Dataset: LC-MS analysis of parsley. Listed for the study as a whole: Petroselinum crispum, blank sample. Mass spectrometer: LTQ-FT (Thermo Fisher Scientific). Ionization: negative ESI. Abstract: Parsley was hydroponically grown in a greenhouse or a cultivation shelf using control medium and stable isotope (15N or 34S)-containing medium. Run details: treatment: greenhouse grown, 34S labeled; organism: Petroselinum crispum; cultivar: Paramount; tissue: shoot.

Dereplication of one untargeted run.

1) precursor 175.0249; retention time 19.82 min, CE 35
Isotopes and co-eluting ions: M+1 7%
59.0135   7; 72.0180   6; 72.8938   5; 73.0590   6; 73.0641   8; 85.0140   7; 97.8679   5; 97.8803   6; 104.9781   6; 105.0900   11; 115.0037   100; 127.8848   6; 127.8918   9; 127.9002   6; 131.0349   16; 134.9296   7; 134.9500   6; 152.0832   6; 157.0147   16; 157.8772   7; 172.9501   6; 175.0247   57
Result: Ion formula C6H7O6-; adduct and structure open. Likely class: Dihydrofurans.
Annotated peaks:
175.0247: precursor
157.0147: C6H5O5- (H2O lost)
131.0349: C5H7O4- (CO2 lost)
115.0037: C4H3O4- (C2H4O2 lost)
59.0135: C2H3O2-

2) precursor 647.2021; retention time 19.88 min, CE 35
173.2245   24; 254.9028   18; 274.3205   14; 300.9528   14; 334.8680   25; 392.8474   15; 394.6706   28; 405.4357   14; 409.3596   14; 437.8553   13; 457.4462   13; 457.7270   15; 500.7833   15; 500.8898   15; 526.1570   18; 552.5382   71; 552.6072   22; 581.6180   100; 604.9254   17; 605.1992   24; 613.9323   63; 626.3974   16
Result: No annotation.

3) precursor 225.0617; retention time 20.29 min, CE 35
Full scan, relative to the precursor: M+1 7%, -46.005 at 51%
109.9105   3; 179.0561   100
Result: Ion formula C7H13O8-; adduct and structure open.
Annotated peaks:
179.0561: C6H11O6- (CH2O2 lost)

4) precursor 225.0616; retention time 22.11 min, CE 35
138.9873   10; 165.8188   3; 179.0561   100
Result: Ion formula C7H13O8-; adduct and structure open.
Annotated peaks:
179.0561: C6H11O6- (CH2O2 lost)

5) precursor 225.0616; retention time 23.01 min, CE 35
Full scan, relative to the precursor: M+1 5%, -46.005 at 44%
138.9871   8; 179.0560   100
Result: Ion formula C7H13O8-; adduct and structure open.
Annotated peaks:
179.0560: C6H11O6- (CH2O2 lost)

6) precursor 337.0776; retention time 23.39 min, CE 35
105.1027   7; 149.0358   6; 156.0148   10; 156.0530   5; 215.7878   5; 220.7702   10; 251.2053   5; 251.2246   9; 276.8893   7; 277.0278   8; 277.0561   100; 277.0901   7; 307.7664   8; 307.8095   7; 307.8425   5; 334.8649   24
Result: Ion formula C12H17O11-; adduct and structure open. Likely class: Fatty Acyls.
Annotated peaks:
277.0561: C10H13O9- (C2H4O2 lost)

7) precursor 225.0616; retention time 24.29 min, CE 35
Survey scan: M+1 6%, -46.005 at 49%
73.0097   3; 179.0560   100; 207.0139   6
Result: Ion formula C7H13O8-; adduct and structure open.
Annotated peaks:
179.0560: C6H11O6- (CH2O2 lost)

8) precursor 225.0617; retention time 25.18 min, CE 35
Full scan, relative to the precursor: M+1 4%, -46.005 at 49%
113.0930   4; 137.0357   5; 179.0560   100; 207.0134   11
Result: Ion formula C7H13O8-; adduct and structure open.
Annotated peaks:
179.0560: C6H11O6- (CH2O2 lost)

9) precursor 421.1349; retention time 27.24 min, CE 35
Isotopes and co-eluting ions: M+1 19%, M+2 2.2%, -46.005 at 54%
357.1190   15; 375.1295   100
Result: Ion formula C17H25O12-; adduct and structure open.
Annotated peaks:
375.1295: C16H23O10- (CH2O2 lost)
357.1190: C16H21O9- (CH2O2 + H2O lost)

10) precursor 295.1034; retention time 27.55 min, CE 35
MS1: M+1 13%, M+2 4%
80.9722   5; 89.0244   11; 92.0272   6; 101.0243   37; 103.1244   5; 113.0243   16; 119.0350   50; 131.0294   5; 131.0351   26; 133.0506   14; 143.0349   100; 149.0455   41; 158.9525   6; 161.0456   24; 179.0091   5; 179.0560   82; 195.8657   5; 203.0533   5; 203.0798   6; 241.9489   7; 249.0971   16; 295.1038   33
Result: Ion formula C11H19O9-; adduct and structure open.
Annotated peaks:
295.1038: precursor
249.0971: C10H17O7- (CH2O2 lost)
179.0560: C6H11O6-
161.0456: C6H9O5-
149.0455: C5H9O5-
143.0349: C6H7O4-
133.0506: C5H9O4-
131.0351: C5H7O4-
119.0350: C4H7O4-
113.0243: C5H5O3-
101.0243: C4H5O3-
89.0244: C3H5O3-

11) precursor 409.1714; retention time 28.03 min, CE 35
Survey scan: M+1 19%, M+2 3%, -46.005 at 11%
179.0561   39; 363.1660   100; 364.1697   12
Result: Ion formula C17H29O11-; adduct and structure open.
Annotated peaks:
363.1660: C16H27O9- (CH2O2 lost)
179.0561: C6H11O6-

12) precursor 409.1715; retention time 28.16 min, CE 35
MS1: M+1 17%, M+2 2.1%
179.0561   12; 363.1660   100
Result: Ion formula C17H29O11-; adduct and structure open.
Annotated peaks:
363.1660: C16H27O9- (CH2O2 lost)
179.0561: C6H11O6-

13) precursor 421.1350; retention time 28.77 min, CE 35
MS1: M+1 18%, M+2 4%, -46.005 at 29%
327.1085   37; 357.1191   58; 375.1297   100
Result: Ion formula C17H25O12-; adduct and structure open.
Annotated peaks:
375.1297: C16H23O10- (CH2O2 lost)
357.1191: C16H21O9- (CH2O2 + H2O lost)
327.1085: C15H19O8- (C2H6O4 lost)

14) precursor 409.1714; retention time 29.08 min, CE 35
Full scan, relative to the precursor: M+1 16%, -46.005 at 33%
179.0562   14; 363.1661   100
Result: Ion formula C17H29O11-; adduct and structure open.
Annotated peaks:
363.1661: C16H27O9- (CH2O2 lost)
179.0562: C6H11O6-

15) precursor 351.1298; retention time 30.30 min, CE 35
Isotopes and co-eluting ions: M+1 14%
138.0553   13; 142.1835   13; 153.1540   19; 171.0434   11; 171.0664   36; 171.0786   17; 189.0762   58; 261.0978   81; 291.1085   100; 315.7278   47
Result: Ion formula C14H23O10-; adduct and structure open.
Annotated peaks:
291.1085: C12H19O8- (C2H4O2 lost)
261.0978: C11H17O7- (C3H6O3 lost)
189.0762: C8H13O5-
171.0664: C8H11O4-

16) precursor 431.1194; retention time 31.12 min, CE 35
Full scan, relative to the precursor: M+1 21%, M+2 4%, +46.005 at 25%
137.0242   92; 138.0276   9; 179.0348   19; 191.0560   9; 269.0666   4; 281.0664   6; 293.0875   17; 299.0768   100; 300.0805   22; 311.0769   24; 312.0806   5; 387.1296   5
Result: C18H23O12-; most likely C18H24O12 as [M-H]-. No structure assigned.
Annotated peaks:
387.1296: C17H23O10- (CO2 lost)
311.0769: C14H15O8-
299.0768: C13H15O8-
293.0875: C11H17O9-
281.0664: C13H13O7-
269.0666: C12H13O7-
191.0560: C7H11O6-
179.0348: C9H7O4-
137.0242: C7H5O3-

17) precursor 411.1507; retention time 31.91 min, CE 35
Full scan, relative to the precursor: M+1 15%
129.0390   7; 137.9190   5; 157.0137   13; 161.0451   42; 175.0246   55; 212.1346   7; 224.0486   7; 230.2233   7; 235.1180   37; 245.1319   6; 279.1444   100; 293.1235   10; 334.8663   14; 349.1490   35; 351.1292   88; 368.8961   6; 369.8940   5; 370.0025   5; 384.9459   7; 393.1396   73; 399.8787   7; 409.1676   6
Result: Ion formula C16H27O12-; adduct and structure open.
Annotated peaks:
393.1396: C16H25O11- (H2O lost)
351.1292: C14H23O10- (C2H4O2 lost)
349.1490: C15H25O9- (CH2O3 lost)
293.1235: C12H21O8-
279.1444: C12H23O7-
235.1180: C10H19O6-
175.0246: C6H7O6-
161.0451: C6H9O5-
157.0137: C6H5O5-

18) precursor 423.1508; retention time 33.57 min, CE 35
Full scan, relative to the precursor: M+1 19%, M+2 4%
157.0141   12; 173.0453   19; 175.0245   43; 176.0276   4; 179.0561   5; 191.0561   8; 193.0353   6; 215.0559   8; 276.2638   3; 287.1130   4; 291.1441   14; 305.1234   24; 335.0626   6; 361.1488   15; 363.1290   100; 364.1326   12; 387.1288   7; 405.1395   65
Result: Ion formula C17H27O12-; adduct and structure open.
Annotated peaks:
405.1395: C17H25O11- (H2O lost)
387.1288: C17H23O10- (2 H2O lost)
363.1290: C15H23O10- (C2H4O2 lost)
335.0626: C12H15O11- (C5H12O lost)
305.1234: C13H21O8-
291.1441: C13H23O7-
287.1130: C13H19O7-
215.0559: C9H11O6-
193.0353: C6H9O7-
191.0561: C7H11O6-
179.0561: C6H11O6-
175.0245: C6H7O6-
173.0453: C7H9O5-
157.0141: C6H5O5-

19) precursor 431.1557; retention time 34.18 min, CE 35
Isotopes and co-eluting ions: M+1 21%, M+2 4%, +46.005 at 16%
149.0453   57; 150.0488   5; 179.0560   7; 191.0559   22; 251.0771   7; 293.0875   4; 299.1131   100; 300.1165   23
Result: C19H27O11-; most likely C19H28O11 as [M-H]-. No structure assigned.
Annotated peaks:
299.1131: C14H19O7-
293.0875: C11H17O9-
251.0771: C9H15O8-
191.0559: C7H11O6-
179.0560: C6H11O6-
149.0453: C5H9O5-

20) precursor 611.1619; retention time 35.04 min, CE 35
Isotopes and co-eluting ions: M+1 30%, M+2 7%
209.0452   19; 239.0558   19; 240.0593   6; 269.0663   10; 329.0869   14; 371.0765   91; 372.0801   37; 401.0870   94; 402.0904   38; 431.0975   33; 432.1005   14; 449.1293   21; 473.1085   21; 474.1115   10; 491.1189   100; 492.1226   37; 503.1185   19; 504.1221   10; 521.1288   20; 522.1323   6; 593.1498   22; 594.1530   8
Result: C27H31O16-; most likely C27H32O16 as [M-H]-. No structure assigned.
Annotated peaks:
593.1498: C27H29O15- (H2O lost)
521.1288: C24H25O13- (C3H6O3 lost)
503.1185: C24H23O12-
491.1189: C23H23O12-
473.1085: C23H21O11-
449.1293: C18H25O13-
431.0975: C21H19O10-
401.0870: C20H17O9-
371.0765: C19H15O8-
329.0869: C14H17O9-
269.0663: C12H13O7-
239.0558: C11H11O6-
209.0452: C10H9O5-

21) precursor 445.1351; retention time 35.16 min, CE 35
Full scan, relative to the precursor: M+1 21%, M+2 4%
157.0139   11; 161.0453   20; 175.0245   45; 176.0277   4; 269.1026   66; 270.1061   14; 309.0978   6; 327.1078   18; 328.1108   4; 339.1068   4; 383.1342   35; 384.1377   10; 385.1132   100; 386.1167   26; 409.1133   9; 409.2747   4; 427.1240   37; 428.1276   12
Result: Ion formula C19H25O12-; adduct and structure open. Likely class: Organooxygen compounds.
Annotated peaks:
427.1240: C19H23O11- (H2O lost)
409.1133: C19H21O10- (2 H2O lost)
385.1132: C17H21O10- (C2H4O2 lost)
383.1342: C18H23O9- (CH2O3 lost)
327.1078: C15H19O8-
309.0978: C15H17O7-
269.1026: C13H17O6-
175.0245: C6H7O6-
161.0453: C6H9O5-
157.0139: C6H5O5-

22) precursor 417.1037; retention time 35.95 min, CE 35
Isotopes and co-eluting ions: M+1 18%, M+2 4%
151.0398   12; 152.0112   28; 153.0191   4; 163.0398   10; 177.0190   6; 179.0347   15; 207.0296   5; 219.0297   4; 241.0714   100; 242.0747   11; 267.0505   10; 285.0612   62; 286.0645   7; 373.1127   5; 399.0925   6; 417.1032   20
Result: C17H21O12-; most likely C17H22O12 as [M-H]-. No structure assigned.
Annotated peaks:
417.1032: precursor
399.0925: C17H19O11- (H2O lost)
373.1127: C16H21O10- (CO2 lost)
285.0612: C12H13O8-
267.0505: C12H11O7-
241.0714: C11H13O6-
207.0296: C10H7O5-
179.0347: C9H7O4-
177.0190: C9H5O4-
163.0398: C9H7O3-
152.0112: C7H4O4-•
151.0398: C8H7O3-

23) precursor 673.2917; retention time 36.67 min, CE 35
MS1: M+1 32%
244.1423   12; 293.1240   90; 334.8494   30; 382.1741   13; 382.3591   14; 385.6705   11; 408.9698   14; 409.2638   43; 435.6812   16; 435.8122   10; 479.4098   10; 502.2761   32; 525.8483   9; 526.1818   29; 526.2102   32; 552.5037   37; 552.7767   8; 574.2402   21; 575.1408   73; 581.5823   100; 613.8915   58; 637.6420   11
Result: No annotation.

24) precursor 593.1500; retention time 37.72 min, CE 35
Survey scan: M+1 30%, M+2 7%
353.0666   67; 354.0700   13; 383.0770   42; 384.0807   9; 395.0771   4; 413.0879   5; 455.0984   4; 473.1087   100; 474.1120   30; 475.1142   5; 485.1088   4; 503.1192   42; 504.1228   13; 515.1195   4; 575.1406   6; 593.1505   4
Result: Level 3: C27H30O15 | [M-H]- | Vicenin 2 or isomer | O=c1cc(-c2ccc(O)cc2)oc2c(C3OC(CO)C(O)C(O)C3O)c(O)c(C3OC(CO)C(O)C(O)C3O)c(O)c12. (Flavonoids).
Annotated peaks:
593.1505: precursor
575.1406: C27H27O14- (H2O lost)
515.1195: C25H23O12- (C2H6O3 lost)
503.1192: C24H23O12- (C3H6O3 lost)
485.1088: C24H21O11-
473.1087: C23H21O11-
455.0984: C23H19O10-
413.0879: C21H17O9-
395.0771: C21H15O8-
383.0770: C20H15O8-
353.0666: C19H13O7-

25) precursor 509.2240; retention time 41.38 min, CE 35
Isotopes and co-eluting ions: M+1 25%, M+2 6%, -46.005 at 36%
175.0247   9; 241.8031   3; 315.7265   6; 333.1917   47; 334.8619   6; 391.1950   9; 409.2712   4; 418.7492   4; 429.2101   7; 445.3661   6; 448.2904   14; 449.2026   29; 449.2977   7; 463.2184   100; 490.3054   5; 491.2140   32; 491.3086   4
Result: Ion formula C22H37O13-; adduct and structure open.
Annotated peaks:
491.2140: C22H35O12- (H2O lost)
463.2184: C21H35O11- (CH2O2 lost)
449.2026: C20H33O11- (C2H4O2 lost)
333.1917: C16H29O7-
175.0247: C6H7O6-
